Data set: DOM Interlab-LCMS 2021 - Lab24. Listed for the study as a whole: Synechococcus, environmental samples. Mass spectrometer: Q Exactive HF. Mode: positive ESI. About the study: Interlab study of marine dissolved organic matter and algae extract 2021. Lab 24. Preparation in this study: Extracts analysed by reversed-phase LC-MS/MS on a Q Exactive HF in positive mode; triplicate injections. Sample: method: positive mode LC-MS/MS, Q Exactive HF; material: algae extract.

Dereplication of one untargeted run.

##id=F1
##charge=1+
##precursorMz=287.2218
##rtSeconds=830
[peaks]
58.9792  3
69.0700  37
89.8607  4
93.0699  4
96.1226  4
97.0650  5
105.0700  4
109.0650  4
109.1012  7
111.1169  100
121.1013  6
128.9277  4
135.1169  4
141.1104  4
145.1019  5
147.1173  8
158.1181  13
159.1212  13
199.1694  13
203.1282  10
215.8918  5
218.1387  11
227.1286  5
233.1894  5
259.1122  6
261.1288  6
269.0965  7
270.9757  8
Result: Ion C16H31O4+, likely [M+H]+ of C16H30O4; structure open. (p = 0.99).
Peak assignments: 69.0700 = C5H9+; 93.0699 = C7H9+ (loss of C9H22O4); 97.0650 = C6H9O+ (loss of C10H22O3); 109.1012 = C8H13+ (loss of C8H18O4); 111.1169 = C8H15+ (loss of C8H16O4); 135.1169 = C10H15+ (loss of C6H16O4); 145.1019 = C11H13+ (loss of C5H18O4); 147.1173 = C11H15+ (loss of C5H16O4); 199.1694 = C12H23O2+ (loss of C4H8O2); 203.1282 = C10H19O4+ (loss of C6H12); 233.1894 = C16H25O+ (loss of 3 H2O)
Structure candidates for C16H30O4 [M+H]+, most likely first: 2,2,4-Trimethyl-1,3-pentadienol diisobutyrate, CC(C)C(=O)OCC(C)(C)C(OC(=O)C(C)C)C(C)C (49%); none of these (51%)

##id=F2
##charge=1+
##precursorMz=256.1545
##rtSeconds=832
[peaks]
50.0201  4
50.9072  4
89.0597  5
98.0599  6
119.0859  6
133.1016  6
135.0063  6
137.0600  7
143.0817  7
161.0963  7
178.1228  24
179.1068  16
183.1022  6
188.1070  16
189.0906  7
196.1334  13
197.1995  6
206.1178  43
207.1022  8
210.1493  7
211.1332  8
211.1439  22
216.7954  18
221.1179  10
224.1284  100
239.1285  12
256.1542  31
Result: Ion formula C13H22NO4+; adduct and structure open. (p = 0.99).
Peak assignments: 89.0597 = C4H9O2+ (loss of C9H13NO2); 98.0599 = C5H8NO+ (loss of C8H14O3); 119.0859 = C9H11+ (loss of C4H11NO4); 133.1016 = C10H13+ (loss of C3H9NO4); 137.0600 = C8H9O2+ (loss of C5H13NO2); 161.0963 = C11H13O+ (loss of C2H9NO3); 178.1228 = C11H16NO+ (loss of C2H6O3); 179.1068 = C11H15O2+ (loss of C2H7NO2); 183.1022 = C10H15O3+ (loss of C3H7NO); 188.1070 = C12H14NO+ (loss of CH8O3); 189.0906 = C12H13O2+ (loss of CH9NO2); 196.1334 = C11H18NO2+ (loss of C2H4O2); 206.1178 = C12H16NO2+ (loss of CH6O2); 207.1022 = C12H15O3+ (loss of CH7NO); 210.1493 = C12H20NO2+ (loss of CH2O2); 211.1332 = C12H19O3+ (loss of CH3NO); 221.1179 = C13H17O3+ (loss of H2O + NH3); 224.1284 = C12H18NO3+ (loss of CH4O); 239.1285 = C13H19O4+ (loss of NH3); 256.1542 = precursor

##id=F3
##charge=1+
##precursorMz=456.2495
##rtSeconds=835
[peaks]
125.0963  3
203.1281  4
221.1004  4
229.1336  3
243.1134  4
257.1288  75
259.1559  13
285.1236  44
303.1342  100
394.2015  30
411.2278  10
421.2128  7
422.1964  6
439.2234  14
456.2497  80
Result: Ion formula C25H34N3O5+; adduct and structure open. (p = 0.99).
Peak assignments: 243.1134 = C14H15N2O2+; 257.1288 = C15H17N2O2+ (loss of C10H17NO3); 285.1236 = C16H17N2O3+ (loss of C9H17NO2); 303.1342 = C16H19N2O4+ (loss of C9H15NO); 394.2015 = C24H28NO4+ (loss of CH6N2O); 411.2278 = C24H31N2O4+ (loss of CH3NO); 421.2128 = C25H29N2O4+ (loss of H2O + NH3); 439.2234 = C25H31N2O5+ (loss of NH3); 456.2497 = precursor

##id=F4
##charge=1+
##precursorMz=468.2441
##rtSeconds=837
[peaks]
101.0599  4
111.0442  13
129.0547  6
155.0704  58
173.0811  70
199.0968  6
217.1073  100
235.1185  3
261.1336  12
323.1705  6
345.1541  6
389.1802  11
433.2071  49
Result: Ion C20H38NO11+, likely [M+NH4]+ of C20H34O11; structure open. (p = 0.96).
Peak assignments: 111.0442 = C6H7O2+; 129.0547 = C6H9O3+; 155.0704 = C8H11O3+; 173.0811 = C8H13O4+; 199.0968 = C10H15O4+; 217.1073 = C10H17O5+; 261.1336 = C12H21O6+; 323.1705 = C14H27O8+ (loss of C6H11NO3); 389.1802 = C18H29O9+ (loss of C2H9NO2); 433.2071 = C20H33O10+ (loss of H2O + NH3)
Structure candidates for C20H34O11 [M+NH4]+, most likely first: O=C(O)CCCCC(=O)OCCOCCOCCOCCOC(=O)CCCCC(=O)O (7%); O=C(CCCCC(=O)OCCOCCOC(=O)CCCCC(=O)OCCO)OCCO (in silico) (5%); none of these (88%)

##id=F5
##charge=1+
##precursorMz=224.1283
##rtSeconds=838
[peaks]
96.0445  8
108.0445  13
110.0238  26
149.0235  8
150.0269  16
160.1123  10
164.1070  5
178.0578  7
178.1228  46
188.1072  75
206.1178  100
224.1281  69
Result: Ion formula C12H18NO3+; adduct and structure open. (p = 1.00).
Peak assignments: 96.0445 = C5H6NO+ (loss of C7H12O2); 108.0445 = C6H6NO+ (loss of C6H12O2); 110.0238 = C5H4NO2+ (loss of C7H14O); 160.1123 = C11H14N+ (loss of CH2O2 + H2O); 164.1070 = C10H14NO+ (loss of C2H4O2); 178.1228 = C11H16NO+ (loss of CH2O2); 188.1072 = C12H14NO+ (loss of 2 H2O); 206.1178 = C12H16NO2+ (loss of H2O); 224.1281 = precursor

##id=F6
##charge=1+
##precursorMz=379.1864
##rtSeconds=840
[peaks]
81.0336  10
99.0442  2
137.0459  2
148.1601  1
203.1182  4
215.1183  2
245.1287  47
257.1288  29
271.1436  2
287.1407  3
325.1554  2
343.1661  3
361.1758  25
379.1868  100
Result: Ion C19H27N2O6+, likely [M+H]+ of C19H26N2O6; structure open. (p = 0.96).
Peak assignments: 81.0336 = C5H5O+; 99.0442 = C5H7O2+; 203.1182 = C12H15N2O+ (loss of C7H12O5); 215.1183 = C13H15N2O+ (loss of C6H12O5); 245.1287 = C14H17N2O2+ (loss of C5H10O4); 257.1288 = C15H17N2O2+ (loss of C4H10O4); 325.1554 = C19H21N2O3+ (loss of 3 H2O); 343.1661 = C19H23N2O4+ (loss of 2 H2O); 361.1758 = C19H25N2O5+ (loss of H2O); 379.1868 = precursor
Structure candidates for C19H26N2O6 [M+H]+, most likely first: Cc1cc2c3c(c1C)C(C)CCn3c(=O)c(=O)n2CC(O)C(O)C(O)CO (43%); CC(O)C(O)C(O)C(O)C1N2CC3(C)CN1CC1(C=C(C=O)C(=O)C=C31)C2 (in silico) (5%); none of these (52%)

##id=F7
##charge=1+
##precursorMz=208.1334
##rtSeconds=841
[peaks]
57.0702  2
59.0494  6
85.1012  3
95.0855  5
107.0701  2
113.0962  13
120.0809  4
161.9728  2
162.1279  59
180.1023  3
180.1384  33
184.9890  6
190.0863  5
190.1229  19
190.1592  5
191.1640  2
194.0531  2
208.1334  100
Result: Ion formula C12H18NO2+; adduct and structure open. Likely class: Pyridines and derivatives. (p = 0.99).
Peak assignments: 59.0494 = C3H7O+ (loss of C9H11NO); 85.1012 = C6H13+ (loss of C6H5NO2); 95.0855 = C7H11+ (loss of C5H7NO2); 113.0962 = C7H13O+ (loss of C5H5NO); 120.0809 = C8H10N+ (loss of C4H8O2); 162.1279 = C11H16N+ (loss of CH2O2); 180.1023 = C10H14NO2+ (loss of C2H4); 180.1384 = C11H18NO+ (loss of CO); 190.1229 = C12H16NO+ (loss of H2O); 208.1334 = precursor

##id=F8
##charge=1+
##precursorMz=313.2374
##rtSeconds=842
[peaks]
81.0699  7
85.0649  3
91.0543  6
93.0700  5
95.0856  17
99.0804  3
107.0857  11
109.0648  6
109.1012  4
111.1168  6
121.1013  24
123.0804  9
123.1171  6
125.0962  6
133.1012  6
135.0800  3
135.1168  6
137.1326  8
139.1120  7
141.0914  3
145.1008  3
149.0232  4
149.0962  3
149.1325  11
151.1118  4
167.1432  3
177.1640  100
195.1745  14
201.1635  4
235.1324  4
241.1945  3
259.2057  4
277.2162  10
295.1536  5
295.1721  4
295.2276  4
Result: Ion formula C18H33O4+; adduct and structure open. (p = 1.00).
Peak assignments: 81.0699 = C6H9+; 91.0543 = C7H7+; 93.0700 = C7H9+; 95.0856 = C7H11+; 107.0857 = C8H11+; 109.0648 = C7H9O+; 111.1168 = C8H15+; 123.0804 = C8H11O+ (loss of C10H22O3); 123.1171 = C9H15+ (loss of C9H18O4); 125.0962 = C8H13O+ (loss of C10H20O3); 133.1012 = C10H13+ (loss of C8H20O4); 135.1168 = C10H15+ (loss of C8H18O4); 137.1326 = C10H17+ (loss of C8H16O4); 139.1120 = C9H15O+ (loss of C9H18O3); 149.1325 = C11H17+ (loss of C7H16O4); 177.1640 = C13H21+ (loss of C5H12O4); 195.1745 = C13H23O+ (loss of C5H10O3); 259.2057 = C18H27O+ (loss of 3 H2O); 277.2162 = C18H29O2+ (loss of 2 H2O); 295.2276 = C18H31O3+ (loss of H2O)
